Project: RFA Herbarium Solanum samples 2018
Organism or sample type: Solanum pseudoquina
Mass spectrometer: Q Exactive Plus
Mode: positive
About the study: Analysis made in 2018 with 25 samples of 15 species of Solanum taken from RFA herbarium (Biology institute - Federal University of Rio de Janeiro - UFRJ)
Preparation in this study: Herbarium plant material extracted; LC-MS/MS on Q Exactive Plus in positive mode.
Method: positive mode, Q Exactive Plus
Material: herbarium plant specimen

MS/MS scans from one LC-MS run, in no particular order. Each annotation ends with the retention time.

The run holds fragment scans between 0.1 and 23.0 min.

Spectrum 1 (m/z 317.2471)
99.0807 [2] C6H11O+ / 107.0856 [3] C8H11+ / 109.1013 [2] C8H13+ / 111.0805 [3] C7H11O+
121.1009 [2] C9H13+ / 135.1167 [2] C10H15+ / 137.0959 [2] C9H13O+ / 147.1161 [2] C11H15+
159.1168 [2] C12H15+ / 161.1321 [2] C12H17+ / 173.1324 [2] C13H17+ / 185.1320 [2] C14H17+
187.1475 [4] C14H19+ / 199.1478 [2] C15H19+ / 201.1631 [2] C15H21+ / 281.2259 [12] C21H29+ (loss of 2 H2O)
299.2362 [12] C21H31O+ (loss of H2O) / 317.2468 [100] C21H33O2+ precursor
C21H33O2+; most likely C21H32O2 as [M+H]+. No structure assigned. Likely class: Steroids and steroid derivatives. Confidence 0.82. Elutes at 10.82 min.
Structure candidates for C21H32O2 [M+H]+, most likely first: 5beta-pregnan-3,20-dione, CC(=O)C1CCC2C3CCC4CC(=O)CCC4(C)C3CCC12C: 37% | CC1=C2CC(O)CCC2(C)C2CCC3(C)C(=O)C(C)CC3C2C1: 11% | CC1=C2CCC3C(CCC4(C)C3CCC4(C)O)C2(C)CCC1=O: 5% | Aglawone, CC=C1C(=O)CC2C3CCC4CC(O)CCC4(C)C3CCC12C: 4% | CC(=O)C1(C)CCC2C3CCC4CC(O)CCC45C(CC21C)C35: 4% | something else: 39%

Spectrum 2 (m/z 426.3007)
136.0754 [2] C8H10NO+ / 138.0911 [12] C8H12NO+ / 161.1319 [2] C12H17+ / 271.2050 [16] C19H27O+
408.2331 [1] / 408.2890 [19] C27H38NO2+ (loss of H2O) / 426.2986 [100] C27H40NO3+ precursor
Ion formula C27H40NO3+; adduct and structure open. Likely class: Steroids and steroid derivatives. Confidence 1.00. Elutes at 9.39 min.
Structure candidates for C27H39NO3 [M+H]+, most likely first: Cc1cnc(C(C)C2CCC3C4CC(=O)C5CC(O)CCC5(C)C4CCC23C)c(O)c1: 11% | Cc1cnc(C(C)C2C(O)CC3C4CC=C5CC(O)CCC5(C)C4CCC32C)c(O)c1 (in silico): 5% | something else: 84%

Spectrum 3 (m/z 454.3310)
122.0964 [15] C8H12N+ / 161.1321 [2] / 255.2100 [4] C19H27+ / 273.2208 [18] C19H29O+
394.3096 [72] C27H40NO+ (loss of C2H4O2) / 454.3307 [100] C29H44NO3+ precursor
Ion formula C29H44NO3+; adduct and structure open. Confidence 1.00. Elutes at 10.35 min.

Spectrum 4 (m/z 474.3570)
84.0811 [5] C5H10N+ / 140.1069 [3] C8H14NO+ / 142.1223 [9] C8H16NO+ / 161.1318 [4] C12H17+
255.2097 [6] C19H27+ / 273.2205 [32] C19H29O+ / 396.3283 [1] / 414.3352 [23] C27H44NO2+ (loss of C2H4O2)
443.2233 [1] / 456.2697 [1] / 474.3567 [100] C29H48NO4+ precursor
Formula only (level 4): ion C29H48NO4+; adduct uncertain. Elutes at 10.21 min.

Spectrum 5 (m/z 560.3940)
161.1324 [6] C12H17+ / 198.1126 [1] / 210.1482 [3] C12H20NO2+ / 228.1593 [5] C12H22NO3+
255.2098 [8] C19H27+ / 271.2060 [3] C19H27O+ / 273.2205 [36] C19H29O+ / 290.8053 [1]
412.3236 [1] / 435.9511 [1] / 482.3603 [2] / 497.4681 [1]
500.3738 [31] C31H50NO4+ (loss of C2H4O2) / 560.3936 [100] C33H54NO6+ precursor
Ion formula C33H54NO6+; adduct and structure open. Confidence 0.98. Elutes at 10.50 min.

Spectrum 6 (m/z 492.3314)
161.1319 [4] C12H17+ / 255.2103 [8] C19H27+ / 273.2206 [86] C19H29O+ / 432.3098 [100] C26H42NO4+ (loss of C2H4O2)
492.3310 [23] C28H46NO6+ precursor
Ion formula probably C28H46NO6+. Confidence 0.78. Elutes at 10.59 min.

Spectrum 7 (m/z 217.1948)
57.0704 [2] C4H9+ / 81.0702 [4] C6H9+ / 91.0543 [2] C7H7+ / 93.0701 [3] C7H9+
95.0858 [5] C7H11+ / 105.0698 [4] C8H9+ / 107.0856 [4] C8H11+ / 109.1012 [5] C8H13+
119.0855 [7] C9H11+ (loss of C7H14) / 121.1010 [11] C9H13+ (loss of C7H12) / 123.1168 [4] C9H15+ (loss of C7H10) / 133.1010 [12] C10H13+ (loss of C6H12)
135.1165 [14] C10H15+ (loss of C6H10) / 147.1166 [11] C11H15+ (loss of C5H10) / 161.1320 [12] C12H17+ (loss of C4H8) / 175.1478 [5] C13H19+ (loss of C3H6)
189.1634 [2] C14H21+ (loss of C2H4) / 217.1946 [100] C16H25+ precursor
Ion formula C16H25+; adduct and structure open. Confidence 1.00. Elutes at 10.75 min.

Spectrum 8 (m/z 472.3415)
162.1275 [13] C11H16N+ / 394.3102 [5] C27H40NO+ (loss of C2H6O3) / 412.3201 [64] C27H42NO2+ (loss of C2H4O2) / 454.3301 [2]
472.3408 [100] C29H46NO4+ precursor
Ion formula C29H46NO4+; adduct and structure open. Confidence 0.99. Elutes at 9.43 min.

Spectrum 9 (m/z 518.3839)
161.1317 [2] C12H17+ / 168.1380 [2] C10H18NO+ / 186.1492 [2] C10H20NO2+ / 255.2098 [4] C19H27+
273.2206 [29] C19H29O+ / 440.3514 [27] C29H46NO2+ (loss of C2H6O3) / 458.3629 [8] C29H48NO3+ (loss of C2H4O2) / 500.3711 [4]
518.3827 [100] C31H52NO5+ precursor
Ion formula C31H52NO5+; adduct and structure open. Confidence 1.00. Elutes at 10.01 min.

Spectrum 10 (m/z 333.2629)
67.0546 [7] C5H7+ / 69.0705 [7] C5H9+ / 71.0496 [7] C4H7O+ / 81.0702 [17] C6H9+
83.0855 [6] C6H11+ / 95.0857 [19] C7H11+ / 109.1014 [20] C8H13+ / 121.0846 [7]
121.1012 [8] C9H13+ / 123.1171 [10] C9H15+ / 135.1161 [7] C10H15+ / 161.1316 [7] C12H17+
179.1422 [7] C12H19O+ / 243.2116 [7] / 261.2207 [21] C18H29O+ (loss of H8O4) / 279.2312 [100] C18H31O2+ (loss of 3 H2O)
286.8815 [6] / 297.2416 [45] C18H33O3+ (loss of 2 H2O)
C18H37O5+; most likely C18H36O5 as [M+H]+. No structure assigned. Confidence 0.94. Elutes at 10.23 min.

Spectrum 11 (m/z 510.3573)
161.1321 [4] C12H17+ / 178.1222 [11] C11H16NO+ / 255.2099 [6] C19H27+ / 273.2206 [20] C19H29O+
450.3363 [61] C30H44NO2+ (loss of C2H4O2) / 510.3577 [100] C32H48NO4+ precursor
Ion formula C32H48NO4+; adduct and structure open. Confidence 0.98. Elutes at 10.35 min.

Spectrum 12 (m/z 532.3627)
140.1070 [2] C8H14NO+ / 142.0859 [7] C7H12NO2+ / 161.1319 [5] C12H17+ / 200.1279 [10] C10H18NO3+
255.2095 [9] C19H27+ / 273.2206 [39] C19H29O+ / 412.3204 [7] C27H42NO2+ / 454.3309 [1]
472.3414 [37] C29H46NO4+ (loss of C2H4O2) / 532.3621 [100] C31H50NO6+ precursor
Ion formula C31H50NO6+; adduct and structure open. Confidence 0.97. Elutes at 9.97 min.

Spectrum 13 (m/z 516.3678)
58.0656 [1] / 121.1010 [1] C9H13+ / 128.1064 [1] / 156.1016 [1]
157.1010 [1] / 159.1167 [1] / 161.1320 [1] C12H17+ / 168.1376 [2] C10H18NO+
186.1483 [2] C10H20NO2+ / 253.1947 [6] C19H25+ / 255.2103 [1] C19H27+ / 271.2050 [20] C19H27O+
273.2201 [2] C19H29O+ / 438.3357 [21] C29H44NO2+ (loss of C2H6O3) / 456.3468 [7] C29H46NO3+ (loss of C2H4O2) / 498.3573 [5] C31H48NO4+ (loss of H2O)
516.3669 [100] C31H50NO5+ precursor
Ion formula C31H50NO5+; adduct and structure open. Confidence 1.00. Elutes at 9.76 min.

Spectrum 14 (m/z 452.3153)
122.0963 [25] C8H12N+ / 253.1939 [10] C19H25+ / 271.2052 [18] C19H27O+ / 392.2935 [66] C27H38NO+ (loss of C2H4O2)
452.3139 [100] C29H42NO3+ precursor
C29H42NO3+; most likely C29H41NO3 as [M+H]+. No structure assigned. Confidence 0.92. Elutes at 10.23 min.
Structure candidates for C29H41NO3 [M+H]+, most likely first: CC(=O)OC1CCC2(C)C(CCC3C4CCC(O)(C(C)c5ccc(C)cn5)C(C)=C4CC32)C1: 9% | CC(=O)OC1CCC2(C)C(C1)C(=O)CC1C2CCC2(C)C(C(C)c3ccc(C)cn3)CCC12 (in silico): 9% | CC(=O)OC1CC2C3CC=C4CC(O)CCC4(C)C3CCC2(C)C1C(C)c1ccc(C)cn1 (in silico): 5% | CC(=O)OC1CCC2(C)C(CCC3C2CCC2(C)C3CCC(=O)N2CCc2ccccc2)C1 (in silico): 5% | something else: 72%

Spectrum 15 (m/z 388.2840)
58.0658 [13] C3H8N+ / 67.9850 [6] / 89.0602 [4] / 147.1165 [3]
255.2118 [9] / 273.2206 [100] C19H29O+ / 329.2464 [10] C22H33O2+ (loss of C2H5NO) / 347.2574 [47] C22H35O3+ (loss of C2H3N)
371.2262 [3]
Ion formula C24H38NO3+; adduct and structure open. Confidence 0.98. Elutes at 9.67 min.

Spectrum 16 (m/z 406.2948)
92.1121 [4] / 161.1320 [6] C12H17+ / 255.2106 [6] C19H27+ / 273.2206 [100] C19H29O+
345.4110 [4] / 346.2731 [65] C22H36NO2+ (loss of C2H4O2)
Ion formula C24H40NO4+; adduct and structure open. Confidence 0.94. Elutes at 10.36 min.

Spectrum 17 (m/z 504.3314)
100.0760 [3] / 253.1945 [14] C19H25+ / 271.2050 [46] C19H27O+ / 444.3098 [100] C27H42NO4+ (loss of C2H4O2)
504.3304 [20] C29H46NO6+ precursor
Ion formula C29H46NO6+; adduct and structure open. Confidence 0.98. Elutes at 10.78 min.

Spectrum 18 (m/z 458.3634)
96.9956 [1] / 98.0966 [19] C6H12N+ / 126.1278 [1] C8H16N+ / 398.3409 [13] C27H44NO+ (loss of C2H4O2)
458.3617 [100] C29H48NO3+ precursor
Ion formula C29H48NO3+; adduct and structure open. Confidence 0.98. Elutes at 10.47 min.

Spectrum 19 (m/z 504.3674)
114.0915 [1] C6H12NO+ / 154.1219 [2] C9H16NO+ / 161.1324 [3] C12H17+ / 161.9734 [1]
172.1332 [5] C9H18NO2+ / 255.2094 [7] / 273.2207 [36] C19H29O+ / 426.3357 [32] C28H44NO2+ (loss of C2H6O3)
444.3459 [14] C28H46NO3+ (loss of C2H4O2) / 446.7795 [1] / 504.3672 [100] C30H50NO5+ precursor
C30H50NO5+; most likely C30H49NO5 as [M+H]+. No structure assigned. Confidence 0.90. Elutes at 10.10 min.

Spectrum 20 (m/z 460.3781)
83.0608 [1] / 86.0603 [1] / 98.0966 [33] C6H12N+ / 225.1111 [3]
243.1218 [2] / 273.2209 [2] C19H29O+ / 400.3565 [19] C27H46NO+ (loss of C2H4O2) / 442.2932 [5]
460.3774 [100] C29H50NO3+ precursor
C29H50NO3+; most likely C29H49NO3 as [M+H]+. No structure assigned. Likely class: Steroids and steroid derivatives. Confidence 0.95. Elutes at 10.93 min.
Structure candidates for C29H49NO3 [M+H]+, most likely first: CC(=O)OC1CC2C3CCC4CC(O)CCC4(C)C3CCC2(C)C1C(C)C1CCC(C)CN1 (in silico): 10% | 3beta-Acetoxy-22,26-epimino-5alpha-cholestan-20-ol, CC(=O)OC1CCC2(C)C(CCC3C2CCC2(C)C3CCC2C(C)(O)C2CCC(C)CN2)C1: 4% | CC(=O)OC1CC2C3CCC4CC(O)CCC4(C)C3CCC2C1(C)C(C)C1CCC(C)CN1 (in silico): 3% | something else: 83%

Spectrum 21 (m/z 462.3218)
100.0761 [6] C5H10NO+ / 192.1016 [33] C11H14NO2+ / 196.0965 [38] C10H14NO3+ / 210.1121 [11] C11H16NO3+
273.2219 [4] / 398.3062 [4] / 416.3165 [5] C26H42NO3+ (loss of CH2O2) / 426.2990 [12] C27H40NO3+ (loss of 2 H2O)
444.3099 [100] C27H42NO4+ (loss of H2O) / 462.3210 [89] C27H44NO5+ precursor
Ion formula probably C27H44NO5+. Confidence 0.79. Elutes at 10.52 min.

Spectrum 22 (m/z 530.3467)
140.1068 [2] C8H14NO+ / 152.1068 [6] C9H14NO+ / 161.1320 [2] C12H17+ / 255.2095 [2] C19H27+
267.2097 [1] / 273.2207 [9] C19H29O+ / 285.2203 [4] C20H29O+ / 424.3200 [16] C28H42NO2+
442.3307 [2] C28H44NO3+ (loss of C3H4O3) / 452.3176 [2] / 470.3214 [5] / 484.3409 [28] C30H46NO4+ (loss of CH2O2)
512.3362 [14] C31H46NO5+ (loss of H2O) / 530.3461 [100] C31H48NO6+ precursor
Ion formula C31H48NO6+; adduct and structure open. Confidence 0.98. Elutes at 10.84 min.

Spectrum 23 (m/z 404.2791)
67.9344 [5] / 109.1012 [4] C8H13+ / 121.1011 [4] C9H13+ / 157.1015 [3]
253.1943 [20] C19H25+ / 271.2050 [100] C19H27O+ / 344.2577 [66] C22H34NO2+ (loss of C2H4O2) / 404.2792 [5] C24H38NO4+ precursor
Ion formula C24H38NO4+; adduct and structure open. Confidence 1.00. Elutes at 9.99 min.

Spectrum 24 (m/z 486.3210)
152.0705 [2] C8H10NO2+ / 154.0859 [15] C8H12NO2+ / 161.1322 [2] C12H17+ / 255.2109 [3] C19H27+
273.2204 [11] C19H29O+ / 426.2991 [47] C27H40NO3+ (loss of C2H4O2) / 486.3199 [100] C29H44NO5+ precursor
Ion formula C29H44NO5+; adduct and structure open. Confidence 1.00. Elutes at 10.17 min.

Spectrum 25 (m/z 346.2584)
67.0547 [4] / 83.0856 [3] / 95.0857 [5] C7H11+ / 107.0855 [9] C8H11+
109.1012 [9] C8H13+ / 125.0959 [7] C8H13O+ / 133.1010 [3] / 155.1063 [38] C9H15O2+
173.1169 [100] C9H17O3+ / 189.1117 [13] C9H17O4+ / 195.1379 [3] / 213.1477 [4] C12H21O3+
257.1902 [4] / 275.2000 [35] C18H27O2+ (loss of H9NO3) / 293.2105 [21] C18H29O3+ (loss of 2 H2O + NH3)
C18H36NO5+; most likely C18H32O5 as [M+NH4]+. No structure assigned. Likely class: Fatty Acyls. Confidence 0.96. Elutes at 9.87 min.

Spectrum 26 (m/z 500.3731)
161.1319 [3] C12H17+ / 168.1380 [3] C10H18NO+ / 255.2102 [4] C19H27+ / 273.2206 [11] C19H29O+
396.3252 [2] C27H42NO+ / 440.3513 [40] C29H46NO2+ (loss of C2H4O2) / 500.3723 [100] C31H50NO4+ precursor
Ion formula C31H50NO4+; adduct and structure open. Likely class: Steroids and steroid derivatives. Confidence 0.99. Elutes at 10.80 min.
